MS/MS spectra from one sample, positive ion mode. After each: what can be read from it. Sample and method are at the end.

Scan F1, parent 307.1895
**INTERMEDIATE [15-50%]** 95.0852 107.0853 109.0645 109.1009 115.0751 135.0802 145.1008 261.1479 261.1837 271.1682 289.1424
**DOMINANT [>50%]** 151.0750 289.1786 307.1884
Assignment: Ion formula C18H27O4+; adduct and structure open. Estimated probability 1.00. tR 410 s.
Peak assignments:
  95.0852: C7H11+
  107.0853: C8H11+
  109.0645: C7H9O+
  109.1009: C8H13+
  115.0751: C6H11O2+
  135.0802: C9H11O+
  151.0750: C9H11O2+
  261.1479: C16H21O3+
  261.1837: C17H25O2+
  271.1682: C18H23O2+
  289.1786: C18H25O3+
  307.1884: precursor

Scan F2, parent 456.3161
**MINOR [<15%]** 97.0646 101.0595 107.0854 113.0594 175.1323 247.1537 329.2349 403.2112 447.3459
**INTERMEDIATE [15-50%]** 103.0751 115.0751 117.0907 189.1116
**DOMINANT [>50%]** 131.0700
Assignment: Ion C21H46NO9+, likely [M+NH4]+ of C21H42O9; structure open. Likely class: Organooxygen compounds. Estimated probability 0.91. tR 413 s.
Peak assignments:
  97.0646: C6H9O+
  101.0595: C5H9O2+
  103.0751: C5H11O2+
  107.0854: C8H11+
  113.0594: C6H9O2+
  115.0751: C6H11O2+
  117.0907: C6H13O2+
  131.0700: C6H11O3+
  175.1323: C9H19O3+
  189.1116: C9H17O4+
  247.1537: C12H23O5+
Structure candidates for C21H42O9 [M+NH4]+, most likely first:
  CC(O)COC(C)COC(C)COC(C)COC(C)COC(C)COC(C)C(=O)O (in silico) (0.19)
  CC(O)COC(C)COC(C)COC(C)COC(C)COC(C)COCCC(=O)O (0.08)
  something else (0.73)

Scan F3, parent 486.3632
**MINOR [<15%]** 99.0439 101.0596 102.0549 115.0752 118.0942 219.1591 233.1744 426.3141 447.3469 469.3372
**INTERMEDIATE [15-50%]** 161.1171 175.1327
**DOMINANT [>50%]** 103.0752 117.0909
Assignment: Ion C23H52NO9+, likely [M+NH4]+ of C23H48O9; structure open. Estimated probability 0.98. tR 429 s.
Peak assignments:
  99.0439: C5H7O2+
  101.0596: C5H9O2+
  103.0752: C5H11O2+
  115.0752: C6H11O2+
  117.0909: C6H13O2+
  161.1171: C8H17O3+
  175.1327: C9H19O3+
  219.1591: C11H23O4+
  233.1744: C12H25O4+
  469.3372: C23H49O9+
Structure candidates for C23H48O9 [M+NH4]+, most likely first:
  CC(O)COC(C)COC(C)COC(C)COC(C)COC(C)COC(C)COCCO (in silico) (0.06)
  CC(CO)OCC(C)OCC(C)OCC(C)OCC(C)OCC(C)OCC(C)OCCO (in silico) (0.05)
  something else (0.89)

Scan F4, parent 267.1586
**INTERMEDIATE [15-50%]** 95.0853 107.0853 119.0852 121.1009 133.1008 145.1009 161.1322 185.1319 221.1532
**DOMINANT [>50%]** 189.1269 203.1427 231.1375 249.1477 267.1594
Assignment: Ion formula C15H23O4+; adduct and structure open. Estimated probability 1.00. tR 413 s.
Peak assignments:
  95.0853: C7H11+
  107.0853: C8H11+
  119.0852: C9H11+
  161.1322: C12H17+
  185.1319: C14H17+
  189.1269: C13H17O+
  203.1427: C14H19O+
  221.1532: C14H21O2+
  231.1375: C15H19O2+
  249.1477: C15H21O3+
  267.1594: precursor

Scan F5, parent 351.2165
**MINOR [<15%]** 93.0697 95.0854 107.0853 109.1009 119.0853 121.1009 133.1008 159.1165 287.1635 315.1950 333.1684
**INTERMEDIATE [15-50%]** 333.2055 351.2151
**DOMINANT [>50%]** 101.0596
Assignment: Ion formula C20H31O5+; adduct and structure open. Estimated probability 0.99. tR 426 s.
Peak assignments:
  93.0697: C7H9+
  95.0854: C7H11+
  101.0596: C5H9O2+
  107.0853: C8H11+
  109.1009: C8H13+
  119.0853: C9H11+
  287.1635: C18H23O3+
  315.1950: C20H27O3+
  333.2055: C20H29O4+
  351.2151: precursor

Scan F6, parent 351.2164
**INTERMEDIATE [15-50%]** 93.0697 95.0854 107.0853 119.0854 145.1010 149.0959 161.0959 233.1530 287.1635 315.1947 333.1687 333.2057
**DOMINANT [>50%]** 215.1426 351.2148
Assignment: Ion formula C20H31O5+; adduct and structure open. Estimated probability 1.00. tR 406 s.
Peak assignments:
  93.0697: C7H9+
  95.0854: C7H11+
  107.0853: C8H11+
  119.0854: C9H11+
  149.0959: C10H13O+
  161.0959: C11H13O+
  215.1426: C15H19O+
  233.1530: C15H21O2+
  287.1635: C18H23O3+
  315.1947: C20H27O3+
  333.2057: C20H29O4+
  351.2148: precursor

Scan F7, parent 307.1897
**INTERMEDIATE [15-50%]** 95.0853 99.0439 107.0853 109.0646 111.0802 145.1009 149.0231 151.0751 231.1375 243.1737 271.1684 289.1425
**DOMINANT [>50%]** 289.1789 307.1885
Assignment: Ion formula C18H27O4+; adduct and structure open. Estimated probability 0.99. tR 429 s.
Peak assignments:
  95.0853: C7H11+
  99.0439: C5H7O2+
  107.0853: C8H11+
  109.0646: C7H9O+
  111.0802: C7H11O+
  149.0231: C8H5O3+
  151.0751: C9H11O2+
  231.1375: C15H19O2+
  243.1737: C17H23O+
  271.1684: C18H23O2+
  289.1789: C18H25O3+
  307.1885: precursor

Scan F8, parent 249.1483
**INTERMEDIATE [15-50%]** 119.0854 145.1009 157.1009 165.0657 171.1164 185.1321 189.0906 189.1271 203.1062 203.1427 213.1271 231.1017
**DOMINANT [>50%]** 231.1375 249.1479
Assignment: Ion formula C15H21O3+; adduct and structure open. Likely class: Prenol lipids. Estimated probability 1.00. tR 432 s.
Peak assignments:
  119.0854: C9H11+
  157.1009: C12H13+
  171.1164: C13H15+
  185.1321: C14H17+
  189.0906: C12H13O2+
  189.1271: C13H17O+
  203.1062: C13H15O2+
  203.1427: C14H19O+
  213.1271: C15H17O+
  231.1375: C15H19O2+
  249.1479: precursor

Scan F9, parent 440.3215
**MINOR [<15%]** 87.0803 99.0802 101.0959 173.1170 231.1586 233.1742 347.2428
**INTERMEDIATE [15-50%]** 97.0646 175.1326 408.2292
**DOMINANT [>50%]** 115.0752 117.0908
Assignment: Ion C21H46NO8+, likely [M+NH4]+ of C21H42O8; structure open. Likely class: Organooxygen compounds. Estimated probability 0.98. tR 434 s.
Peak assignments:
  97.0646: C6H9O+
  115.0752: C6H11O2+
  117.0908: C6H13O2+
  173.1170: C9H17O3+
  175.1326: C9H19O3+
  231.1586: C12H23O4+
  233.1742: C12H25O4+
Structure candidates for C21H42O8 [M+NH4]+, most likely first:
  CC(O)COC(C)COC(C)COC(C)COC(C)COC(C)COCC1CO1 (in silico) (0.13)
  something else (0.87)

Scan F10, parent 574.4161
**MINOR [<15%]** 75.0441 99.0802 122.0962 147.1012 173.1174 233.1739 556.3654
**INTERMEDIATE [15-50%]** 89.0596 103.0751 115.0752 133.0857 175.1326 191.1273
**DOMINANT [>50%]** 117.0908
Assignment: Ion C27H60NO11+, likely [M+NH4]+ of C27H56O11; structure open. Estimated probability 0.96. tR 436 s.
Peak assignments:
  75.0441: C3H7O2+
  89.0596: C4H9O2+
  99.0802: C6H11O+
  103.0751: C5H11O2+
  115.0752: C6H11O2+
  117.0908: C6H13O2+
  147.1012: C7H15O3+
  173.1174: C9H17O3+
  175.1326: C9H19O3+
  191.1273: C9H19O4+
  233.1739: C12H25O4+
Structure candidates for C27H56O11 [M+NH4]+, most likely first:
  CC(CO)OCC(C)OCC(C)OCC(C)OCC(C)OCC(C)OCC(C)OCCOCCOCCO (in silico) (0.10)
  something else (0.90)

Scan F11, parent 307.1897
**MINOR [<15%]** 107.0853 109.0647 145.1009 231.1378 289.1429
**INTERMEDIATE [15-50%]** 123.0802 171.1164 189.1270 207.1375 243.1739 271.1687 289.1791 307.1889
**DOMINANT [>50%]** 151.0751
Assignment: Ion formula C18H27O4+; adduct and structure open. Estimated probability 1.00. tR 422 s.
Peak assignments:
  107.0853: C8H11+
  109.0647: C7H9O+
  123.0802: C8H11O+
  151.0751: C9H11O2+
  171.1164: C13H15+
  189.1270: C13H17O+
  207.1375: C13H19O2+
  231.1378: C15H19O2+
  243.1739: C17H23O+
  271.1687: C18H23O2+
  289.1791: C18H25O3+
  307.1889: precursor

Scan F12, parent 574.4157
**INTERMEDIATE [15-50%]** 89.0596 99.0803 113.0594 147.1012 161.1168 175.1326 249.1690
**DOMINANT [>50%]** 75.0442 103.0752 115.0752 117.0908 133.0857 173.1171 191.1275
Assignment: Ion C27H60NO11+, likely [M+NH4]+ of C27H56O11; structure open. Estimated probability 0.95. tR 429 s.
Peak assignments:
  75.0442: C3H7O2+
  89.0596: C4H9O2+
  99.0803: C6H11O+
  103.0752: C5H11O2+
  113.0594: C6H9O2+
  115.0752: C6H11O2+
  117.0908: C6H13O2+
  147.1012: C7H15O3+
  161.1168: C8H17O3+
  173.1171: C9H17O3+
  175.1326: C9H19O3+
  191.1275: C9H19O4+
  249.1690: C12H25O5+

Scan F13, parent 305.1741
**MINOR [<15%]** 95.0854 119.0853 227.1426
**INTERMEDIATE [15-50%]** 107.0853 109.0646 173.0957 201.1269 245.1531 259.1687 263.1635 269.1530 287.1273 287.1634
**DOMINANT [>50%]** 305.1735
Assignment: Ion formula C18H25O4+; adduct and structure open. May be an in-source fragment. Estimated probability 1.00. tR 436 s.
Peak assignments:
  95.0854: C7H11+
  107.0853: C8H11+
  109.0646: C7H9O+
  119.0853: C9H11+
  173.0957: C12H13O+
  201.1269: C14H17O+
  227.1426: C16H19O+
  245.1531: C16H21O2+
  259.1687: C17H23O2+
  263.1635: C16H23O3+
  269.1530: C18H21O2+
  287.1634: C18H23O3+
  305.1735: precursor

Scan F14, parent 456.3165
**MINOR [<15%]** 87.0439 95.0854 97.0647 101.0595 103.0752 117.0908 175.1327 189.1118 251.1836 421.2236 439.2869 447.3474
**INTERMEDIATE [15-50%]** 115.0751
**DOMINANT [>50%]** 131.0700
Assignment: Ion C21H46NO9+, likely [M+NH4]+ of C21H42O9; structure open. Estimated probability 0.94. tR 437 s.
Peak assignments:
  87.0439: C4H7O2+
  97.0647: C6H9O+
  101.0595: C5H9O2+
  103.0752: C5H11O2+
  115.0751: C6H11O2+
  117.0908: C6H13O2+
  131.0700: C6H11O3+
  175.1327: C9H19O3+
  189.1118: C9H17O4+
Structure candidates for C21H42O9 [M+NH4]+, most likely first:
  CC(O)COC(C)COC(C)COC(C)COC(C)COC(C)COC(C)C(=O)O (in silico) (0.19)
  CC(O)COC(C)COC(C)COC(C)COC(C)COC(C)COCCC(=O)O (0.08)
  something else (0.73)

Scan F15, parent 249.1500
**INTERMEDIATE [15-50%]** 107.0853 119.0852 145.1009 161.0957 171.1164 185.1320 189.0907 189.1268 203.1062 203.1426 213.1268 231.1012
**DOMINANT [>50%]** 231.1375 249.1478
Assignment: Ion formula C15H21O3+; adduct and structure open. Likely class: Prenol lipids. Estimated probability 0.92. tR 408 s.
Peak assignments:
  107.0853: C8H11+
  119.0852: C9H11+
  161.0957: C11H13O+
  171.1164: C13H15+
  185.1320: C14H17+
  189.0907: C12H13O2+
  189.1268: C13H17O+
  203.1062: C13H15O2+
  203.1426: C14H19O+
  213.1268: C15H17O+
  231.1375: C15H19O2+
  249.1478: precursor
Structure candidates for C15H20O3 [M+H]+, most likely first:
  Damsin, C=C1C(=O)OC2C1CCC(C)C1CCC(=O)C12C (0.09)
  parthenolide, C=C1C(=O)OC2C1CCC(C)=CCCC1(C)OC21 (0.08)
  something else (0.83)

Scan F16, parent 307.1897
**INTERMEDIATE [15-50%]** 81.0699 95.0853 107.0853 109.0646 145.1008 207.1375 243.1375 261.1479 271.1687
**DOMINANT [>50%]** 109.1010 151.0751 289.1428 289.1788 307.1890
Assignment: Ion formula C18H27O4+; adduct and structure open. Estimated probability 1.00. tR 403 s.
Peak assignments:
  81.0699: C6H9+
  95.0853: C7H11+
  107.0853: C8H11+
  109.0646: C7H9O+
  109.1010: C8H13+
  151.0751: C9H11O2+
  207.1375: C13H19O2+
  243.1375: C16H19O2+
  261.1479: C16H21O3+
  271.1687: C18H23O2+
  289.1788: C18H25O3+
  307.1890: precursor

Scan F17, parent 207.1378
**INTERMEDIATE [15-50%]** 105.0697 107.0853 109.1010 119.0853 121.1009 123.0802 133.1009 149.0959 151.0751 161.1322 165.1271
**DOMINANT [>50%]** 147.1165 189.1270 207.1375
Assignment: Ion formula C13H19O2+; adduct and structure open. Estimated probability 1.00. tR 425 s.
Peak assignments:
  105.0697: C8H9+
  107.0853: C8H11+
  109.1010: C8H13+
  119.0853: C9H11+
  123.0802: C8H11O+
  147.1165: C11H15+
  149.0959: C10H13O+
  151.0751: C9H11O2+
  161.1322: C12H17+
  165.1271: C11H17O+
  189.1270: C13H17O+
  207.1375: precursor

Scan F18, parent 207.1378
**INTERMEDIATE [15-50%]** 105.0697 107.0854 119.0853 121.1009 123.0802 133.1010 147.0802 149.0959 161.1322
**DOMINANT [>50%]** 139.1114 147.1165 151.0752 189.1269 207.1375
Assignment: Ion formula C13H19O2+; adduct and structure open. Estimated probability 1.00. tR 432 s.
Peak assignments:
  105.0697: C8H9+
  107.0854: C8H11+
  119.0853: C9H11+
  123.0802: C8H11O+
  139.1114: C9H15O+
  147.0802: C10H11O+
  147.1165: C11H15+
  149.0959: C10H13O+
  151.0752: C9H11O2+
  161.1322: C12H17+
  189.1269: C13H17O+
  207.1375: precursor

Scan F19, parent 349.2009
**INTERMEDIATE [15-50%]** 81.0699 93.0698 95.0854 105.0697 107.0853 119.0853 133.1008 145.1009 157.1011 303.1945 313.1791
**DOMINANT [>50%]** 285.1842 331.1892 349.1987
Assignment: Ion formula C20H29O5+; adduct and structure open. Estimated probability 1.00. tR 438 s.
Peak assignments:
  81.0699: C6H9+
  93.0698: C7H9+
  95.0854: C7H11+
  105.0697: C8H9+
  107.0853: C8H11+
  119.0853: C9H11+
  157.1011: C12H13+
  285.1842: C19H25O2+
  303.1945: C19H27O3+
  313.1791: C20H25O3+
  331.1892: C20H27O4+
  349.1987: precursor

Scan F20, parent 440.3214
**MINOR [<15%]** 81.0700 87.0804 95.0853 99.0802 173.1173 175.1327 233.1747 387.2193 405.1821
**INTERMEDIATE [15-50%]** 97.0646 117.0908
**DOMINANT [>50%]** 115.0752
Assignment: Ion C21H46NO8+, likely [M+NH4]+ of C21H42O8; structure open. Likely class: Organooxygen compounds. Estimated probability 0.96. tR 440 s.
Peak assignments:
  97.0646: C6H9O+
  115.0752: C6H11O2+
  117.0908: C6H13O2+
  173.1173: C9H17O3+
  175.1327: C9H19O3+
Structure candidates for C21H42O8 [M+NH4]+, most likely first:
  CC(O)COC(C)COC(C)COC(C)COC(C)COC(C)COCC1CO1 (in silico) (0.13)
  something else (0.87)

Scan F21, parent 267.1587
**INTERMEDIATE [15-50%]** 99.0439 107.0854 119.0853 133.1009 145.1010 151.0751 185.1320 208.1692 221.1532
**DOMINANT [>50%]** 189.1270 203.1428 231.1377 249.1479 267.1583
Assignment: Ion formula C15H23O4+; adduct and structure open. Likely class: Prenol lipids. Estimated probability 1.00. tR 407 s.
Peak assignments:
  99.0439: C5H7O2+
  107.0854: C8H11+
  119.0853: C9H11+
  151.0751: C9H11O2+
  185.1320: C14H17+
  189.1270: C13H17O+
  203.1428: C14H19O+
  221.1532: C14H21O2+
  231.1377: C15H19O2+
  249.1479: C15H21O3+
  267.1583: precursor

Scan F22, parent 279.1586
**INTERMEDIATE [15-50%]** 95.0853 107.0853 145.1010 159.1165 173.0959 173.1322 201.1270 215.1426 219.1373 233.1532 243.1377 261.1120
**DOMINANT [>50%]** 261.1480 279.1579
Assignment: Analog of parthenolide (C=C1C(=O)OC2C1CCC(C)=CCCC1(C)OC21); mass difference +30.0106, +CH2O. Formula C16H22O4, [M+H]+. The link is tentative. tR 407 s.
Peak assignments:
  95.0853: C7H11+
  107.0853: C8H11+
  173.0959: C12H13O+
  201.1270: C14H17O+
  215.1426: C15H19O+
  219.1373: C14H19O2+
  233.1532: C15H21O2+
  243.1377: C16H19O2+
  261.1480: C16H21O3+
  279.1579: precursor

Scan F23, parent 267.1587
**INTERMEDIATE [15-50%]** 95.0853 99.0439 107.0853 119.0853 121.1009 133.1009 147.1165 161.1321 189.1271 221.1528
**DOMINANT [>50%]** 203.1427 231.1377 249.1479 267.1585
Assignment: Ion formula C15H23O4+; adduct and structure open. Likely class: Prenol lipids. Estimated probability 1.00. tR 429 s.
Peak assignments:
  95.0853: C7H11+
  99.0439: C5H7O2+
  107.0853: C8H11+
  119.0853: C9H11+
  147.1165: C11H15+
  161.1321: C12H17+
  189.1271: C13H17O+
  203.1427: C14H19O+
  221.1528: C14H21O2+
  231.1377: C15H19O2+
  249.1479: C15H21O3+
  267.1585: precursor

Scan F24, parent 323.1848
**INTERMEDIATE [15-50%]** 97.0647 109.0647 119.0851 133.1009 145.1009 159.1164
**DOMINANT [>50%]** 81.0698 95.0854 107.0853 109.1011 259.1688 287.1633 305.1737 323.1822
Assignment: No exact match. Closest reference: Verrucarol, CC1=CC2OC3CC(O)C(C)(C2(CO)CC1)C31CO1 ([M+H]+ 267.1591), shifted by +56.0262 (+C3H4O). Likely C18H26O5, observed as [M+H]+. The scaffold is a hypothesis. tR 433 s.
Peak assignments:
  81.0698: C6H9+
  95.0854: C7H11+
  97.0647: C6H9O+
  107.0853: C8H11+
  109.0647: C7H9O+
  109.1011: C8H13+
  119.0851: C9H11+
  259.1688: C17H23O2+
  287.1633: C18H23O3+
  305.1737: C18H25O4+
  323.1822: precursor

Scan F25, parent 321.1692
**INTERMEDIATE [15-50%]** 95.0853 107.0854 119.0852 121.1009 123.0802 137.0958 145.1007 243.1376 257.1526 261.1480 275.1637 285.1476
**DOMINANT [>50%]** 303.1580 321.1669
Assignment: Not annotated. tR 408 s.

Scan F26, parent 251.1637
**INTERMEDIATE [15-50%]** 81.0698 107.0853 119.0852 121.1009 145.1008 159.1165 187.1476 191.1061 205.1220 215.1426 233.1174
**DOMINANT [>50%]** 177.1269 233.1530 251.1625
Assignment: Ion formula C15H23O3+; adduct and structure open. Estimated probability 1.00. tR 414 s.
Peak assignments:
  81.0698: C6H9+
  107.0853: C8H11+
  119.0852: C9H11+
  177.1269: C12H17O+
  187.1476: C14H19+
  191.1061: C12H15O2+
  205.1220: C13H17O2+
  215.1426: C15H19O+
  233.1530: C15H21O2+
  251.1625: precursor

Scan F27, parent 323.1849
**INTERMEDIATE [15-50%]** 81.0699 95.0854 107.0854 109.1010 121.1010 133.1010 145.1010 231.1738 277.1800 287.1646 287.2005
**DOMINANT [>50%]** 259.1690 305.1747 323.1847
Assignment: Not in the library, but it fragments like Verrucarol (CC1=CC2OC3CC(O)C(C)(C2(CO)CC1)C31CO1) offset by +56.0262 = +C3H4O. Ion C18H27O5+, neutral C18H26O5. Treat the relationship as a lead only. tR 442 s.
Peak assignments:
  81.0699: C6H9+
  95.0854: C7H11+
  107.0854: C8H11+
  109.1010: C8H13+
  231.1738: C16H23O+
  259.1690: C17H23O2+
  287.1646: C18H23O3+
  305.1747: C18H25O4+
  323.1847: precursor

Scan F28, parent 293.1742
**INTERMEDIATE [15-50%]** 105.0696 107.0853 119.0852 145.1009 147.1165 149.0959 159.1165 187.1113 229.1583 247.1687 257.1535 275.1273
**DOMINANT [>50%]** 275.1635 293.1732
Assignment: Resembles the [M+H]+ spectrum of parthenolide (C=C1C(=O)OC2C1CCC(C)=CCCC1(C)OC21, m/z 249.1485); the precursor differs by +C2H4O. Formula C17H24O4, [M+H]+. The scaffold is a hypothesis. tR 439 s.
Peak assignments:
  105.0696: C8H9+
  107.0853: C8H11+
  119.0852: C9H11+
  147.1165: C11H15+
  149.0959: C10H13O+
  187.1113: C13H15O+
  229.1583: C16H21O+
  247.1687: C16H23O2+
  257.1535: C17H21O2+
  275.1635: C17H23O3+
  293.1732: precursor

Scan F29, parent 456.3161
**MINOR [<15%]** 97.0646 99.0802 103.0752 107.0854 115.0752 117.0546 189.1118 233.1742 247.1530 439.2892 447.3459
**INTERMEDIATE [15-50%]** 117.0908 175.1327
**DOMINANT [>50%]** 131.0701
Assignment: Ion C21H46NO9+, likely [M+NH4]+ of C21H42O9; structure open. Likely class: Organooxygen compounds. Estimated probability 0.96. tR 419 s.
Peak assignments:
  103.0752: C5H11O2+
  115.0752: C6H11O2+
  117.0546: C5H9O3+
  117.0908: C6H13O2+
  131.0701: C6H11O3+
  175.1327: C9H19O3+
  189.1118: C9H17O4+
Structure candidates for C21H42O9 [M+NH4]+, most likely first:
  CC(O)COC(C)COC(C)COC(C)COC(C)COC(C)COC(C)C(=O)O (in silico) (0.19)
  CC(O)COC(C)COC(C)COC(C)COC(C)COC(C)COCCC(=O)O (0.08)
  something else (0.73)

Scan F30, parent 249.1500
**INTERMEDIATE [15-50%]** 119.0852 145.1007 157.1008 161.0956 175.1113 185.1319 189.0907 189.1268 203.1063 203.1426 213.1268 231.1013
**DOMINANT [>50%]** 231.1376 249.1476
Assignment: Ion formula C15H21O3+; adduct and structure open. Likely class: Prenol lipids. Estimated probability 0.92. tR 415 s.
Peak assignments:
  119.0852: C9H11+
  157.1008: C12H13+
  161.0956: C11H13O+
  175.1113: C12H15O+
  185.1319: C14H17+
  189.0907: C12H13O2+
  189.1268: C13H17O+
  203.1063: C13H15O2+
  203.1426: C14H19O+
  213.1268: C15H17O+
  231.1376: C15H19O2+
  249.1476: precursor
Structure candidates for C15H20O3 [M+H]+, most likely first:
  Damsin, C=C1C(=O)OC2C1CCC(C)C1CCC(=O)C12C (0.09)
  parthenolide, C=C1C(=O)OC2C1CCC(C)=CCCC1(C)OC21 (0.08)
  something else (0.83)

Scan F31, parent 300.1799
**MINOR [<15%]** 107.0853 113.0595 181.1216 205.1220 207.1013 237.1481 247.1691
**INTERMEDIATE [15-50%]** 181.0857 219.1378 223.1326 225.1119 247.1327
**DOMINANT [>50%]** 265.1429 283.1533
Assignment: Ion C15H26NO5+, likely [M+NH4]+ of C15H22O5; structure open. Estimated probability 0.98. tR 405 s.
Peak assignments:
  107.0853: C8H11+
  113.0595: C6H9O2+
  181.0857: C10H13O3+
  181.1216: C11H17O2+
  205.1220: C13H17O2+
  207.1013: C12H15O3+
  219.1378: C14H19O2+
  223.1326: C13H19O3+
  225.1119: C12H17O4+
  237.1481: C14H21O3+
  247.1327: C15H19O3+
  265.1429: C15H21O4+
  283.1533: C15H23O5+

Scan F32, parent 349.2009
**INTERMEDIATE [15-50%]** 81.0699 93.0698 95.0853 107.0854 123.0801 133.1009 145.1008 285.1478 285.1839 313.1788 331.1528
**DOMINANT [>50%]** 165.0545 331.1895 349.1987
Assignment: Ion C20H29O5+, likely [M+H]+ of C20H28O5; structure open. Estimated probability 0.72. tR 432 s.
Peak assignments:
  81.0699: C6H9+
  93.0698: C7H9+
  95.0853: C7H11+
  107.0854: C8H11+
  123.0801: C8H11O+
  165.0545: C9H9O3+
  285.1478: C18H21O3+
  285.1839: C19H25O2+
  313.1788: C20H25O3+
  331.1895: C20H27O4+
  349.1987: precursor

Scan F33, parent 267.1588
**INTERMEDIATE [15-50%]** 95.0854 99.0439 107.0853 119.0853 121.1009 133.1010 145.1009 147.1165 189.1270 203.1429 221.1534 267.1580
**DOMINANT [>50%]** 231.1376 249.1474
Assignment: Ion formula C15H23O4+; adduct and structure open. Likely class: Prenol lipids. Estimated probability 1.00. tR 436 s.
Peak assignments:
  95.0854: C7H11+
  99.0439: C5H7O2+
  107.0853: C8H11+
  119.0853: C9H11+
  147.1165: C11H15+
  189.1270: C13H17O+
  203.1429: C14H19O+
  221.1534: C14H21O2+
  231.1376: C15H19O2+
  249.1474: C15H21O3+
  267.1580: precursor
